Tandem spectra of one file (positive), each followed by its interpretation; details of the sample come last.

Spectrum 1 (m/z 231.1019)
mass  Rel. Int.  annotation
55.019  5  C3H3O+
91.055  6  C7H7+ benzyl/tropylium
99.045  2  C5H7O2+
105.070  2
115.055  100  C9H7+
128.951  4
129.070  17  C10H9+
143.086  5  C11H11+ loss of C3H4O3
146.962  2
153.070  34  C12H9+ loss of C2H6O3
155.086  28  C12H11+ loss of C2H4O3
157.065  7  C11H9O+ loss of C3H6O2
158.961  2
170.072  6
171.081  14  C12H11O+ loss of C2H4O2
181.065  30  C13H9O+ loss of CH6O2
185.096  64  C13H13O+ loss of CH2O2
187.112  5  C13H15O+ loss of CO2
189.092  3  C12H13O2+ loss of C2H2O
199.075  18  C13H11O2+ loss of CH4O
213.091  22  C14H13O2+ loss of H2O
231.102  17  C14H15O3+ (precursor)
What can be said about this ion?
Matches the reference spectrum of Kawain. Formula C14H14O3, ion [M+H]+, structure COC1=CC(=O)OC(C=Cc2ccccc2)C1. Isomers are not excluded. Class: Phenylpropanoids and polyketides / Kavalactones. RT 14.3 min.

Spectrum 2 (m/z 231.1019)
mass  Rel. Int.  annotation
55.019  6  C3H3O+
91.055  6  C7H7+ benzyl/tropylium
105.070  2
109.065  2  C7H9O+
115.055  100  C9H7+
128.951  3
129.070  18  C10H9+
143.086  5  C11H11+ loss of C3H4O3
153.070  31  C12H9+ loss of C2H6O3
155.086  26  C12H11+ loss of C2H4O3
157.065  6  C11H9O+ loss of C3H6O2
158.961  3
170.073  7
171.081  13  C12H11O+ loss of C2H4O2
181.065  28  C13H9O+ loss of CH6O2
185.096  60  C13H13O+ loss of CH2O2
187.112  4  C13H15O+ loss of CO2
199.076  16  C13H11O2+ loss of CH4O
213.091  19  C14H13O2+ loss of H2O
231.102  16  C14H15O3+ (precursor)
Identity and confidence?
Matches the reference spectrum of Kawain. Formula C14H14O3, ion [M+H]+, structure COC1=CC(=O)OC(C=Cc2ccccc2)C1. Compound class: Phenylpropanoids and polyketides / Kavalactones. RT 14.4 min.

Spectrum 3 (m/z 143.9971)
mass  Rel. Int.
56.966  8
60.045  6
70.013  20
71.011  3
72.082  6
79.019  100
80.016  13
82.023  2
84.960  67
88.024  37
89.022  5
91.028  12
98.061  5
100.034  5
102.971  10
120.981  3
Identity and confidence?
Unknown. RT 14.2 min.

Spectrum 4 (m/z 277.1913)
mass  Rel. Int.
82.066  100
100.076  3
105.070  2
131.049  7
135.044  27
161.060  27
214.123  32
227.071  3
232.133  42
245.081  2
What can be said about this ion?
Unknown. RT 14.1 min.

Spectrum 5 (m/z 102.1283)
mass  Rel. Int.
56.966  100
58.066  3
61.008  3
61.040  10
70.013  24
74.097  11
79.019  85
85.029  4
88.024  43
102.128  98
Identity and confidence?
Unknown. RT 14.0 min.

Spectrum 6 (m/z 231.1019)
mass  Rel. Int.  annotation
55.019  6  C3H3O+
91.055  6  C7H7+ benzyl/tropylium
99.045  2  C5H7O2+
115.055  100  C9H7+
128.951  3
129.070  15  C10H9+
143.086  5  C11H11+ loss of C3H4O3
153.070  33  C12H9+ loss of C2H6O3
155.086  29  C12H11+ loss of C2H4O3
157.065  7  C11H9O+ loss of C3H6O2
158.961  3
170.073  7
171.080  13  C12H11O+ loss of C2H4O2
175.076  2
181.065  27  C13H9O+ loss of CH6O2
185.096  59  C13H13O+ loss of CH2O2
187.112  4  C13H15O+ loss of CO2
189.091  3  C12H13O2+ loss of C2H2O
199.075  17  C13H11O2+ loss of CH4O
213.091  21  C14H13O2+ loss of H2O
231.102  15  C14H15O3+ (precursor)
What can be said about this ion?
Neutral formula C14H14O3 ([M+H]+); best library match Kawain, SMILES COC1=CC(=O)OC(C=Cc2ccccc2)C1. Isomers are not excluded. Belongs to Kavalactones. RT 14.1 min.

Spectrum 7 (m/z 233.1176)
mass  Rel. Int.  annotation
82.066  43
83.069  23
91.055  30  C7H7+ benzyl/tropylium
105.070  7  C8H9+ from *CCc1ccccc1
106.074  4
109.065  2  C7H9O+
111.045  2  C6H7O2+
115.055  4  C9H7+
117.070  85  C9H9+
129.070  9  C10H9+
133.065  3  C9H9O+
134.068  2
141.070  3  C11H9+ loss of C3H8O3
151.095  4
155.086  25  C12H11+ loss of C2H6O3
157.101  3  C12H13+ loss of C2H4O3
159.080  8  C11H11O+ loss of C3H6O2
173.097  4  C12H13O+ loss of C2H4O2
183.081  10  C13H11O+ loss of CH6O2
187.076  3  C12H11O2+ loss of C2H6O
187.112  100  C13H15O+ loss of CH2O2
191.106  2  C12H15O2+ loss of C2H2O
201.092  5  C13H13O2+ loss of CH4O
215.107  18  C14H15O2+ loss of H2O
215.126  4
233.117  39  C14H17O3+ (precursor)
What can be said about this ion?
[M+H]+, C14H16O3, COC1=CC(=O)OC(CCc2ccccc2)C1, Dihydrokavain [level 2] Regioisomers cannot be ruled out by MS2. Belongs to Kavalactones. RT 14.5 min.

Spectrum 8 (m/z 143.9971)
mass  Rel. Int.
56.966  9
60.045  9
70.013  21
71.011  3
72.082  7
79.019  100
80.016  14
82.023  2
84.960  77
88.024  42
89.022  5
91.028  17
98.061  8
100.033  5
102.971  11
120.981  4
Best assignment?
No annotation. RT 14.1 min.

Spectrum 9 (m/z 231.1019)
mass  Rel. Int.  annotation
55.019  5  C3H3O+
91.055  6  C7H7+ benzyl/tropylium
99.045  3  C5H7O2+
115.055  100  C9H7+
128.951  3
129.070  16  C10H9+
143.085  5  C11H11+ loss of C3H4O3
146.962  2
153.070  34  C12H9+ loss of C2H6O3
155.086  29  C12H11+ loss of C2H4O3
157.065  6  C11H9O+ loss of C3H6O2
158.962  2
170.073  5
171.081  12  C12H11O+ loss of C2H4O2
181.065  30  C13H9O+ loss of CH6O2
185.096  60  C13H13O+ loss of CH2O2
187.112  3  C13H15O+ loss of CO2
189.091  3  C12H13O2+ loss of C2H2O
199.075  15  C13H11O2+ loss of CH4O
213.091  18  C14H13O2+ loss of H2O
231.102  15  C14H15O3+ (precursor)
Which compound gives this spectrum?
[M+H]+ of Kawain (C14H14O3); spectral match. O(C)C1=CC(=O)OC(C=Cc2ccccc2)C1 Isomers are not excluded. (Kavalactones). RT 14.2 min.

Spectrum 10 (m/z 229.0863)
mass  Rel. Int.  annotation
80.948  1
97.991  1
115.964  1
128.951  1
131.049  10  C9H7O+ loss of C5H6O2
141.070  2  C11H9+ loss of C3H4O3
163.940  1
164.942  1
168.057  1
169.065  3  C12H9O+ loss of C2H4O2
179.050  1  C13H7O+ loss of CH6O2
183.081  2  C13H11O+ loss of CH2O2
186.068  3  C12H10O2+•
187.959  1
197.061  2  C13H9O2+ loss of CH4O
201.091  19  C13H13O2+ loss of CO
229.086  100  C14H13O3+ (precursor)
Best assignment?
Desmethoxyyangonin, C14H12O3, [M+H]+, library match (level 2). SMILES COc1cc(C=Cc2ccccc2)oc(=O)c1. Compound class: Kavalactones. RT 14.2 min.

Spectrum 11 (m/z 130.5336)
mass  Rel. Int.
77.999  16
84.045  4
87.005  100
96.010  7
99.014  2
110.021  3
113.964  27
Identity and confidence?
Not annotated. RT 14.0 min.

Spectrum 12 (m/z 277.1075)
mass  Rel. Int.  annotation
60.057  3
82.066  75
131.049  25  C9H7O+
135.044  100  C8H7O2+
137.060  3
155.070  5  C8H11O3+
161.060  99  C10H9O2+
169.065  2
199.075  5  C13H11O2+ loss of C2H6O3
203.069  3
212.947  6
214.123  35
217.050  3
227.070  11  C14H11O3+ loss of CH6O2
230.956  7
231.101  6  C14H15O3+ loss of CH2O2
232.134  13
245.082  10  C14H13O4+ loss of CH4O
259.097  5  C15H15O4+ loss of H2O
277.107  26  C15H17O5+ (precursor)
Which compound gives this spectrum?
7,8-dihydromethysticin, COC1=CC(=O)OC(CCc2ccc3c(c2)OCO3)C1 or a close isomer (C15H16O5, [M+H]+). Likely class: Kavalactones. RT 14.4 min.
Possible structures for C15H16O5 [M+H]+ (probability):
  7,8-dihydromethysticin, COC1=CC(=O)OC(CCc2ccc3c(c2)OCO3)C1 42%
  none of these 58%

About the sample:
Species: Piper methysticum
MS platform: Q Exactive
Study design: Leaf and stem tissues of five Piper species were profiled by untargeted mass spectrometry to chemotype them. Two cultivars of Piper methysticum are included. The design compares plant organs and species.
Strain: Issa
Material: stem
Project: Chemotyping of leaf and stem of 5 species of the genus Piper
Tags: piper
